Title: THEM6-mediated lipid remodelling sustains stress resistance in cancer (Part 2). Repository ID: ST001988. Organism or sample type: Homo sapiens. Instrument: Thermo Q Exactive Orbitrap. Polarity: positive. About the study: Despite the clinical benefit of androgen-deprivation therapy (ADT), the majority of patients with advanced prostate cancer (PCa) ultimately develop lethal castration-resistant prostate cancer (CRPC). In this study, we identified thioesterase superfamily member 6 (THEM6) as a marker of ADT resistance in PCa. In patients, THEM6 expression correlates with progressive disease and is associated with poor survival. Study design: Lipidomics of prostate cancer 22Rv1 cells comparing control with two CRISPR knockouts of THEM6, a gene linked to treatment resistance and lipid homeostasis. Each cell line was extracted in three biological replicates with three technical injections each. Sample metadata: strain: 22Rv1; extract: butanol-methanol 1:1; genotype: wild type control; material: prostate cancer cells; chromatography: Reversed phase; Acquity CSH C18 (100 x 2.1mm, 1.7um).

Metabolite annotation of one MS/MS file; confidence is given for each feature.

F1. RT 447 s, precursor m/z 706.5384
**big peaks** 184.0734 [C5H15NO4P+]
**small peaks** 706.5336 [C38H77NO8P+ precursor]	185.0770	86.0964
Interpretation: C38H77NO8P+; most likely C38H76NO8P as [M+H]+. No structure assigned. Likely class: Glycerophospholipids.

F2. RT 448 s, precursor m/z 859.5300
**big peaks** 283.0189 [C6H13NaO9P+]
**mid-size peaks** 577.5186
**small peaks** 859.5350 [C43H81NaO13P+ precursor]	599.4989 [C37H68NaO4+]
Interpretation: C43H81NaO13P+; most likely C43H81O13P as [M+Na]+. No structure assigned. Likely class: Glycerophospholipids.

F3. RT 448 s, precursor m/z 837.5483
**big peaks** 577.5195 [C37H69O4+]
**small peaks** 578.5195	265.2530 [C18H33O+]	239.2373	109.1012	97.1013	95.0856 [C7H11+]	83.0857 [C6H11+]	81.0701 [C6H9+]	71.0857 [C5H11+]
Interpretation: C43H82O13P+; most likely C43H81O13P as [M+H]+. No structure assigned. Likely class: Glycerophospholipids.

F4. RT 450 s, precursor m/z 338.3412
**big peaks** 338.3417 [C22H44NO+ precursor]
**mid-size peaks** 321.3153 [C22H41O+ loss of NH3]	303.3046 [C22H39+ loss of H2O + NH3]	135.1169 [C10H15+]	114.0915 [C6H12NO+]	111.1168 [C8H15+]	109.1014 [C8H13+]	97.1013 [C7H13+]	95.0856 [C7H11+]	83.0856 [C6H11+]	81.0700 [C6H9+]	71.0857 [C5H11+]	69.0702 [C5H9+]	57.0702 [C4H9+]
Interpretation: [M+H]+ of FA 22:1 amide, C22H43NO; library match, given at the level the spectrum supports. Class: fatty acid amide.

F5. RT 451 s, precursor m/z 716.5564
**big peaks** 184.0734 [C5H15NO4P+]
**small peaks** 575.4921
Interpretation: Level 3: PC O-32:2 | C40H78NO7P | [M+H]+.

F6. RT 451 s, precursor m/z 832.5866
**big peaks** 184.0735 [C5H15NO4P+]
**small peaks** 743.9492	669.9692	548.2325	137.8262	121.9912
Interpretation: PC 40:7, C48H82NO8P, [M+H]+; phosphatidylcholine by its class-specific fragments. Sum composition; the individual chains are not resolved.

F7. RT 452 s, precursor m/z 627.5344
**big peaks** 627.5347 [C41H71O4+ precursor]	339.2894 [C21H39O3+]
**mid-size peaks** 135.1170 [C10H15+]	121.1010 [C9H13+]	109.1013 [C8H13+]	107.0856 [C8H11+]	97.1012 [C7H13+]	95.0857 [C7H11+]	93.0701 [C7H9+]	83.0856 [C6H11+]	81.0701 [C6H9+]	69.0701 [C5H9+]	67.0544 [C5H7+]
**small peaks** 205.1952 [C15H25+]
Interpretation: C41H71O4+; most likely C41H72O5 as [M+H-H2O]+. No structure assigned. Likely class: Glycerolipids.

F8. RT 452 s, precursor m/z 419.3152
**big peaks** 149.0235 [C8H5O3+]	85.1013 [C6H13+]	71.0857 [C5H11+]
**mid-size peaks** 57.0703 [C4H9+]
**small peaks** 402.3316	287.7462	207.1005	168.8538	167.0333	162.1569	127.1483	69.9789
Interpretation: The ion is best explained as C26H43O4+.

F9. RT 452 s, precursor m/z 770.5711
**big peaks** 184.0734 [C5H15NO4P+]
**small peaks** 281.1532	84.0036	59.0495
Interpretation: Best ion formula, uncertain: C43H81NO8P+.

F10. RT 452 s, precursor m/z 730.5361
**big peaks** 184.0734 [C5H15NO4P+]
Interpretation: Ion formula C40H77NO8P+; adduct and structure open. Likely class: Glycerophospholipids.

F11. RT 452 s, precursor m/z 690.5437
**big peaks** 184.0734 [C5H15NO4P+]
Interpretation: Level 3: PC O-30:1 | C38H76NO7P | [M+H]+.

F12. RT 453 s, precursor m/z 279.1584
**big peaks** 149.0235 [C8H5O3+]
**small peaks** 205.0868	167.0339	57.0702 [C4H9+]
Interpretation: C16H23O4+; most likely C16H22O4 as [M+H]+. No structure assigned. Likely class: Benzene and substituted derivatives.
Ranked candidates for C16H22O4 [M+H]+: Dibutyl phthalate, CCCCOC(=O)c1ccccc1C(=O)OCCCC (30%) | Diisobutyl phthalate, CC(C)COC(=O)c1ccccc1C(=O)OCC(C)C (12%) | Dibutyl terephthalate, CCCCOC(=O)c1ccc(C(=O)OCCCC)cc1 (3%) | something else (55%)

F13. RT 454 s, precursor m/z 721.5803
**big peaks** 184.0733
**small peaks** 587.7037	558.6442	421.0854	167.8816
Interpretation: Not annotated.

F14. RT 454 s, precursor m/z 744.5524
**big peaks** 184.0733 [C5H15NO4P+]
**small peaks** 744.5573 [C41H79NO8P+ precursor]
Interpretation: C41H79NO8P+; most likely C41H78NO8P as [M+H]+. No structure assigned. Likely class: Glycerophospholipids.

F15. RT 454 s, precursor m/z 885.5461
**big peaks** 283.0188 [C6H13NaO9P+]
**mid-size peaks** 885.5338	603.5340
**small peaks** 625.5192	319.1371	223.7615	122.9398	110.9927
Interpretation: C45H83NaO13P+; most likely C45H83O13P as [M+Na]+. No structure assigned. Likely class: Glycerophospholipids.

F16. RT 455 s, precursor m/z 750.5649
**big peaks** 184.0734 [C5H15NO4P+]
**small peaks** 575.4396	400.8422	306.7971	143.0978	125.8295	111.0827	88.1122 [C5H14N+]	85.8948
Interpretation: Ion formula C40H81NO9P+; adduct and structure open. Likely class: Glycerophospholipids.

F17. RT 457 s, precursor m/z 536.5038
**big peaks** 264.2685 [C18H34N+]
**mid-size peaks** 252.2680 [C17H34N+]
**small peaks** 366.3904	351.1102	282.2782 [C18H36NO+]	51.0195
Interpretation: Head-group and chain ions give ceramide: Cer 18:1;O2/16:1, C34H65NO3, [M+H]+.

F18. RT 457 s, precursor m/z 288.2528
**big peaks** 106.0863 [C4H12NO2+]
**mid-size peaks** 288.2530 [C16H34NO3+ precursor]	227.2006 [C14H27O2+ loss of C2H7NO]	88.0757 [C4H10NO+]
**small peaks** 205.1139	70.0651
Interpretation: [M+H]+ of C16H33NO3: Lauryl diethanolamide, CCCCCCCCCCCC(=O)N(CCO)CCO, or an isomer much like it. Likely class: Fatty Acyls.
Ranked candidates for C16H33NO3 [M+H]+: Lauryl diethanolamide, CCCCCCCCCCCC(=O)N(CCO)CCO (16%) | something else (84%)

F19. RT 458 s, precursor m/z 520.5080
**big peaks** 502.4984 [C34H64NO+ loss of H2O]
**mid-size peaks** 520.5081 [C34H66NO2+ precursor]	280.2639 [C18H34NO+]
**small peaks** 121.1008 [C9H13+]	83.0855 [C6H11+]
Interpretation: Ion formula C34H66NO2+; adduct and structure open.

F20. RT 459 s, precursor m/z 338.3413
**big peaks** 338.3419 [C22H44NO+ precursor]
**mid-size peaks** 321.3153 [C22H41O+ loss of NH3]	303.3046 [C22H39+ loss of H2O + NH3]	149.1327 [C11H17+]	135.1167 [C10H15+]	128.1069 [C7H14NO+]	111.1169 [C8H15+]	109.1014 [C8H13+]	97.1013 [C7H13+]	95.0856 [C7H11+]	83.0856 [C6H11+]	81.0701 [C6H9+]	69.0701 [C5H9+]	57.0703 [C4H9+]
Interpretation: [M+H]+ of FA 22:1 amide, C22H43NO; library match, given at the level the spectrum supports. Compound class: fatty acid amide.
